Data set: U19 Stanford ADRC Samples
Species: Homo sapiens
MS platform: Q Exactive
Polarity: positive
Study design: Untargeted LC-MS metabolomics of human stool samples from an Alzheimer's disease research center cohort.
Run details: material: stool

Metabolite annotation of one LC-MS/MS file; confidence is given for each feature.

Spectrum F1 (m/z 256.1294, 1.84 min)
70.065 100 C4H8N+
71.069 4
89.060 2
98.097 6 C6H12N+
139.087 10 C7H11N2O+
167.082 4
211.108 21 C10H15N2O3+ (CH3NO lost)
212.112 2
256.129 28 C11H18N3O4+ precursor
Result: Composition C11H18N3O4+; not identified further.

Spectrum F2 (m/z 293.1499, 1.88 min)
70.065 12 C4H8N+
83.049 4
84.081 6 C5H10N+
96.044 11 C5H6NO+
114.055 19 C5H8NO2+
116.071 11 C5H10NO2+
119.049 3
120.081 2
130.087 4 C6H12NO2+
147.044 100 C9H7O2+
147.113 9 C6H15N2O2+
148.048 9
152.107 3
230.118 4
260.103 18
278.114 32
293.150 46 C15H21N2O4+ precursor
Result: C15H21N2O4+; most likely C15H20N2O4 as [M+H]+. No structure assigned.
Chance of each structure for C15H20N2O4 [M+H]+: NC(CCCCNC(=O)C=Cc1ccc(O)cc1)C(=O)O (in silico) 0.09; NCCCCC(NC(=O)C=Cc1ccc(O)cc1)C(=O)O (in silico) 0.03; other 0.88

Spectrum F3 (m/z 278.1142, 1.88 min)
56.050 2
86.097 2
87.044 3 C4H7O2+
113.071 2
120.045 6 C7H6NO+
132.081 4 C9H10N+
141.066 19 C6H9N2O2+
150.055 3
151.039 2
174.055 3 C10H8NO2+
176.071 9 C10H10NO2+
192.066 3
217.098 2
232.108 15 C12H14N3O2+ (CH2O2 lost)
245.093 3
260.103 70 C13H14N3O3+ (H2O lost)
261.107 11
278.114 100 C13H16N3O4+ precursor
Result: Composition C13H16N3O4+; not identified further.

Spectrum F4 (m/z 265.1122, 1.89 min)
81.045 3
122.072 100 C6H8N3+
123.075 6
123.079 8
144.048 23 C6H10NOS+
220.090 2
220.133 2
237.117 2
265.112 14 C12H17N4OS+ precursor
Result: Composition C12H17N4OS+; not identified further. Class: Diazines.

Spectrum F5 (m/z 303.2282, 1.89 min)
57.070 3 C4H9+
72.081 8 C4H10N+
84.081 33 C5H10N+
85.065 5 C5H9O+
86.097 10 C5H12N+
126.092 34 C7H12NO+
130.087 20 C6H12NO2+
138.128 8 C9H16N+
140.144 6 C9H18N+
156.139 11 C9H18NO+
189.124 10 C8H17N2O3+
201.160 16 C10H21N2O2+
219.171 16 C10H23N2O3+ (C5H8O lost)
241.155 5 C12H21N2O3+ (C3H10O lost)
259.166 9 C12H23N2O4+ (C3H8 lost)
267.207 4 C15H27N2O2+ (2 H2O lost)
285.218 16 C15H29N2O3+ (H2O lost)
303.228 100 C15H31N2O4+ precursor
Result: C15H31N2O4+; most likely C15H30N2O4 as [M+H]+. No structure assigned.

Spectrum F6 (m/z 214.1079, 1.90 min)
112.076 7 C6H10NO+
122.060 23 C7H8NO+ (C3H8O3 lost)
125.096 21 C8H13O+ (C2H3NO3 lost)
136.076 71 C8H10NO+ (C2H6O3 lost)
137.060 17 C8H9O2+ (C2H7NO2 lost)
151.076 15 C9H11O2+ (CH5NO2 lost)
153.091 27 C9H13O2+ (CH3NO2 lost)
155.070 8 C8H11O3+ (C2H5NO lost)
164.071 100 C9H10NO2+ (CH6O2 lost)
165.074 9
168.102 37 C9H14NO2+ (CH2O2 lost)
169.086 7 C9H13O3+ (CH3NO lost)
182.082 91 C9H12NO3+ (CH4O lost)
183.085 8
196.097 50 C10H14NO3+ (H2O lost)
197.082 10 C10H13O4+ (NH3 lost)
197.101 8
214.108 86 C10H16NO4+ precursor
Result: C10H16NO4+; most likely C10H15NO4 as [M+H]+. No structure assigned.

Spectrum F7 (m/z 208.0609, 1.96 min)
162.055 100 C9H8NO2+ (CH2O2 lost)
163.058 11
208.061 19 C10H10NO4+ precursor
Result: C10H10NO4+; most likely C10H9NO4 as [M+H]+. No structure assigned.

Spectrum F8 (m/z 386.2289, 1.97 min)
70.065 8 C4H8N+
72.081 2 C4H10N+
84.081 3 C5H10N+
86.097 2 C5H12N+
95.060 6 C5H7N2+
110.071 44 C5H8N3+
111.075 2
112.087 5 C5H10N3+
113.071 2 C5H9N2O+
116.071 2 C5H10NO2+
122.072 2 C6H8N3+
123.079 2
156.077 17 C6H10N3O2+
217.119 3 C9H17N2O4+
340.223 21 C17H30N3O4+ (CH2O2 lost)
341.227 4
342.240 2
386.229 100 C18H32N3O6+ precursor
Result: Best ion formula, uncertain: C18H32N3O6+.

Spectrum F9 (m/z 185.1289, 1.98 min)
55.055 13 C4H7+
60.045 2
83.086 27 C6H11+
126.092 100 C7H12NO+ (C2H5NO lost)
127.095 8
168.102 6 C9H14NO2+ (NH3 lost)
185.129 29 C9H17N2O2+ precursor
Result: Composition C9H17N2O2+; not identified further.

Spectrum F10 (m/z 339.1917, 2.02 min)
57.070 5 C4H9+
67.055 3 C5H7+
84.081 49 C5H10N+
85.065 9 C5H9O+
85.084 2
86.097 3 C5H12N+
102.091 10 C5H12NO+
108.045 12 C6H6NO+
126.055 19 C6H8NO2+
130.087 61 C6H12NO2+
131.090 3
152.143 3 C10H18N+
164.071 4 C9H10NO2+
182.082 3 C9H12NO3+
214.144 8 C11H20NO3+
255.134 2
321.181 5 C17H25N2O4+ (H2O lost)
339.192 100 C17H27N2O5+ precursor
Result: C17H27N2O5+; most likely C17H26N2O5 as [M+H]+. No structure assigned.

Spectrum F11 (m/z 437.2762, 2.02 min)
57.070 2 C4H9+
70.065 2 C4H8N+
84.081 16 C5H10N+
86.097 9 C5H12N+
102.091 2 C5H12NO+
130.087 10 C6H12NO2+
170.154 2 C10H20NO+
179.118 7 C10H15N2O+
223.071 2 C10H11N2O4+
224.140 6 C11H18N3O2+
308.197 6 C16H26N3O3+
348.265 6 C20H34N3O2+ (C2H3NO3 lost)
353.219 3 C17H29N4O4+ (C5H8O lost)
392.255 27 C21H34N3O4+ (CH3NO lost)
393.258 6
393.286 2 C21H37N4O3+ (CO2 lost)
420.249 2 C22H34N3O5+ (NH3 lost)
437.276 100 C22H37N4O5+ precursor
Result: Composition C22H37N4O5+; not identified further.

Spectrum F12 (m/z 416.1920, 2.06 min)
70.066 63
72.081 24
84.081 36
86.097 45
116.071 17
122.071 30
210.088 47
229.155 25
271.133 18 C17H19O3+
273.148 18 C17H21O3+
289.144 77 C17H21O4+
299.128 29 C18H19O4+
307.154 49 C17H23O5+
317.139 100 C18H21O5+ (CH9NO4 lost)
318.142 16
353.160 44 C18H25O7+ (CH5NO2 lost)
381.154 35 C19H25O8+ (H2O + NH3 lost)
399.165 23 C19H27O9+ (NH3 lost)
Result: Composition C19H30NO9+; not identified further.

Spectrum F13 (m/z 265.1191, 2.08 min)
72.081 19 C4H10N+
83.061 4 C4H7N2+
84.045 18 C4H6NO+
91.054 12 C7H7+ benzyl/tropylium
101.071 3
114.092 4
116.071 5 C5H10NO2+
120.081 5 C8H10N+
121.084 4
122.072 45
123.075 3
129.066 13 C5H9N2O2+
130.050 100 C5H8NO3+
131.054 5
131.118 3
136.076 16 C8H10NO+
144.048 11
147.077 9 C5H11N2O3+
Result: Best structure, with high confidence: Phenylacetylglutamine, NC(=O)CCC(NC(=O)Cc1ccccc1)C(=O)O (C13H16N2O4, [M+H]+).
Chance of each structure for C13H16N2O4 [M+H]+: Phenylacetylglutamine, NC(=O)CCC(NC(=O)Cc1ccccc1)C(=O)O 0.92; other 0.08

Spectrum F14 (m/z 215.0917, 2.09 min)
72.081 7
75.044 21 C3H7O2+
95.049 5 C6H7O+
123.044 20 C7H7O2+ (C3H8O3 lost)
124.052 4
140.047 12 C7H8O3+•
141.055 12 C7H9O3+ (C3H6O2 lost)
153.055 5 C8H9O3+ (C2H6O2 lost)
155.070 100 C8H11O3+ (C2H4O2 lost)
156.074 8
168.042 4
169.050 7 C8H9O4+ (C2H6O lost)
183.066 77 C9H11O4+ (CH4O lost)
184.068 4
184.074 6
187.097 3
199.097 4
215.091 10 C10H15O5+ precursor
Result: C10H15O5+; most likely C10H14O5 as [M+H]+. No structure assigned.

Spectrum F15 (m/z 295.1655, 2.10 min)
72.081 4
84.081 3
86.097 4 C5H12N+
91.054 2 C7H7+
96.044 13
116.071 4
119.049 5 C8H7O+
121.065 2 C8H9O+
130.087 3 C6H12NO2+
132.102 3 C6H14NO2+
136.076 100 C8H10NO+
137.079 9
295.165 21 C15H23N2O4+ precursor
Result: C15H22N2O4, seen as [M+H]+. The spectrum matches H-Tyr-Leu-OH, CC(C)CC(NC(=O)C(N)Cc1ccc(O)cc1)C(=O)O (MSI level 2). Alternative with the same formula: H-Tyr-Ile-OH (CCC(C)C(NC(=O)C(N)Cc1ccc(O)cc1)C(=O)O).

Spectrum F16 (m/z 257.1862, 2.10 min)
98.097 100 C6H12N+
99.100 7
137.060 3
156.138 5 C9H18NO+
217.038 3
241.071 3
257.186 41 C13H25N2O3+ precursor
Result: C13H25N2O3+; most likely C13H24N2O3 as [M+H]+. No structure assigned.

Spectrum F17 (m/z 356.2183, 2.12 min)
70.065 25 C4H8N+
72.081 10 C4H10N+
81.034 12 C5H5O+
84.081 19 C5H10N+
86.097 16 C5H12N+
87.044 11 C4H7O2+
110.071 40 C5H8N3+
114.055 16 C5H8NO2+
116.071 36 C5H10NO2+
130.087 12 C6H12NO2+
147.044 7 C9H7O2+
156.077 17 C6H10N3O2+
165.055 8 C9H9O3+
196.097 24 C10H14NO3+
197.101 8
253.137 13
310.213 13 C16H28N3O3+ (CH2O2 lost)
356.218 100 C17H30N3O5+ precursor
Result: Best ion formula, uncertain: C17H30N3O5+.

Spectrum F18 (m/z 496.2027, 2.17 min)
70.065 4
72.081 6
84.081 17
86.097 16
110.072 8
112.112 4
116.071 10
122.072 4
129.103 13
136.076 7
153.055 14 C8H9O3+
155.118 5
170.058 7
185.081 100 C9H13O4+
186.085 12
231.113 4
249.098 6 C10H17O7+
281.102 4
Result: C20H34NO13+; most likely C20H30O13 as [M+NH4]+. No structure assigned.

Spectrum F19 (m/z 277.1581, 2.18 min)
61.011 4 C2H5S+
70.065 42 C4H8N+
71.049 5
84.081 3 C5H10N+
113.060 3
118.069 100 C5H12NS+
119.072 6
120.081 9 C8H10N+
166.087 6
225.112 2
258.170 3
277.158 21 C12H25N2O3S+ precursor
Result: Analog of Met-Leu (CSCCC(N)C(=O)NC(CC(C)C)C(=O)O); mass difference +14.0157, +CH2. Ion C12H25N2O3S+, neutral C12H24N2O3S. Likely change: one more CH2 (methylated form or homolog). The link is tentative.

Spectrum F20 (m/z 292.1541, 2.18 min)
70.065 6 C4H8N+
80.050 5 C5H6N+
84.081 4 C5H10N+
97.065 3 C6H9O+
114.055 3 C5H8NO2+
116.071 9 C5H10NO2+
139.076 3 C8H11O2+
147.044 3 C9H7O2+
190.098 3
208.121 7
239.128 4 C13H19O4+ (C3H3N lost)
246.149 14 C15H20NO2+ (CH2O2 lost)
248.092 3 C13H14NO4+ (C3H8 lost)
257.139 2
274.107 3
274.144 33 C16H20NO3+ (H2O lost)
275.137 8
292.154 100 C16H22NO4+ precursor
Result: Best ion formula, uncertain: C16H22NO4+.

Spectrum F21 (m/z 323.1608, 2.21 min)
57.070 7 C4H9+
70.065 6 C4H8N+
84.081 76 C5H10N+
85.065 14 C5H9O+
86.096 15 C5H12N+
102.091 9 C5H12NO+
110.060 36 C6H8NO+
130.087 79 C6H12NO2+
138.092 8 C8H12NO+
145.029 15 C9H5O2+
168.066 8 C8H10NO3+
177.055 100 C10H9O3+
178.058 10
181.097 23 C9H13N2O2+
214.144 7 C11H20NO3+
225.121 16
239.139 7 C12H19N2O3+ (C4H4O2 lost)
323.161 16 C16H23N2O5+ precursor
Result: C16H23N2O5+; most likely C16H22N2O5 as [M+H]+. No structure assigned.

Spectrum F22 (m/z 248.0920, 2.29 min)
70.065 3
81.034 3
96.044 7 C5H6NO+
107.049 23 C7H7O+
174.092 8 C11H12NO+ (C2H2O3 lost)
202.087 100 C12H12NO2+ (CH2O2 lost)
203.090 13
231.076 3
248.092 8 C13H14NO4+ precursor
Result: Best ion formula, uncertain: C13H14NO4+.

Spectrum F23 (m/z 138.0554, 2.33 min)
67.055 4 C5H7+ (C2HNO2 lost)
80.050 86 C5H6N+ (C2H2O2 lost)
81.053 4
82.065 9 C5H8N+ (C2O2 lost)
93.070 8
95.086 5
96.044 5 C5H6NO+ (C2H2O lost)
97.065 6
110.060 100 C6H8NO+ (CO lost)
110.097 18
111.055 3
111.064 6
111.081 5
111.969 5
113.964 3
121.040 19
122.072 4
138.055 59 C7H8NO2+ precursor
Result: Composition C7H8NO2+; not identified further.

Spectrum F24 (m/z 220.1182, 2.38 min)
58.066 8
83.049 15 C5H7O+
91.054 7 C7H7+
119.050 6 C8H7O+
119.086 19
122.097 6
125.060 32 C7H9O2+ (C2H9NO3 lost)
130.066 9
137.096 22
143.071 100 C7H11O3+ (C2H7NO2 lost)
144.074 8
165.091 6
176.071 21
178.123 7
185.081 6 C9H13O4+ (H2O + NH3 lost)
201.113 6
203.092 10 C9H15O5+ (NH3 lost)
204.066 6
Result: C9H18NO5+; most likely C9H14O5 as [M+NH4]+. No structure assigned.

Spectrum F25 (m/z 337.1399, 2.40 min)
84.081 99 C5H10N+
85.065 12 C5H9O+
86.097 13 C5H12N+
107.049 22 C7H7O+
110.060 54 C6H8NO+
129.102 11 C6H13N2O+
130.087 100 C6H12NO2+
138.055 12 C7H8NO2+
164.071 33 C9H10NO2+
176.107 10 C11H14NO+
182.082 22 C9H12NO3+
192.102 11 C11H14NO2+
231.170 15
255.134 11 C12H19N2O4+ (C4H2O2 lost)
260.092 19 C14H14NO4+ (C2H7NO2 lost)
302.102 13 C16H16NO5+ (H2O + NH3 lost)
319.129 14 C16H19N2O5+ (H2O lost)
320.199 15
Result: Best formula C16H20N2O6 as [M+H]+; not identified further.

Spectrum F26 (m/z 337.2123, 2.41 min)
84.081 79 C5H10N+
85.065 12 C5H9O+
86.097 9 C5H12N+
107.049 64 C7H7O+
110.060 19 C6H8NO+
120.081 20 C8H10N+
129.102 43 C6H13N2O+
130.087 80 C6H12NO2+
147.113 19 C6H15N2O2+
176.107 20 C11H14NO+
181.097 16 C9H13N2O2+
191.118 13 C11H15N2O+
192.102 9 C11H14NO2+
231.171 100 C11H23N2O3+
239.139 9 C12H19N2O3+ (C6H10O lost)
319.165 9
320.199 8
337.212 81 C18H29N2O4+ precursor
Result: C18H29N2O4+; most likely C18H28N2O4 as [M+H]+. No structure assigned.
Chance of each structure for C18H28N2O4 [M+H]+: CCCCC(=O)NC(CCCCNCc1ccccc1O)C(=O)O (in silico) 0.19; other 0.81

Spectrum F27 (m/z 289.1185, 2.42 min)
70.065 12 C4H8N+
81.034 12 C5H5O+
99.044 13 C5H7O2+
116.071 14 C5H10NO2+
123.081 14 C8H11O+
130.050 23 C5H8NO3+
169.086 20 C9H13O3+
170.097 46 C12H12N+
180.081 20 C13H10N+
188.071 18 C11H10NO2+
216.102 100 C13H14NO2+ (C2H3NO2 lost)
217.106 13
227.085 97
235.133 18
237.149 13
245.095 84
272.092 50 C15H14NO4+ (NH3 lost)
289.116 40 C15H17N2O4+ precursor
Result: C15H17N2O4+; most likely C15H16N2O4 as [M+H]+. No structure assigned.
Chance of each structure for C15H16N2O4 [M+H]+: O=C(O)CCC1NC(C(=O)O)Cc2c1[nH]c1ccccc21 0.50; O=C(O)CCC1(C(=O)O)NCCc2c1[nH]c1ccccc21 0.05; other 0.45

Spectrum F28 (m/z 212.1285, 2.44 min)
70.065 25 C4H8N+
71.049 57 C4H7O+
91.054 43 C7H7+
93.070 35 C7H9+
99.044 33 C5H7O2+
105.070 23 C8H9+
107.086 36 C8H11+
109.065 25 C7H9O+
133.101 100 C10H13+ (CH5NO3 lost)
147.117 27
149.096 31 C10H13O+ (CH5NO2 lost)
153.091 30 C9H13O2+ (C2H5NO lost)
170.118 34 C9H16NO2+ (C2H2O lost)
175.112 28
193.123 33
194.118 56 C11H16NO2+ (H2O lost)
195.102 24 C11H15O3+ (NH3 lost)
212.128 26 C11H18NO3+ precursor
Result: Composition C11H18NO3+; not identified further.

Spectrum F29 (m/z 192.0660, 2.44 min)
91.054 4 C7H7+
105.070 3
131.086 3
133.065 4
133.101 18
146.060 100 C9H8NO+ (CH2O2 lost)
147.064 11
147.117 3
149.096 2
175.112 4
192.066 12 C10H10NO3+ precursor
Result: C10H10NO3+; most likely C10H9NO3 as [M+H]+. No structure assigned.
Chance of each structure for C10H9NO3 [M+H]+: 5-hydroxyindole-3-acetic acid, O=C(O)Cc1c[nH]c2ccc(O)cc12 0.43; (2-oxo-2,3-dihydro-1H-indol-3-yl)acetic acid, O=C(O)CC1C(O)=Nc2ccccc21 0.12; other 0.45
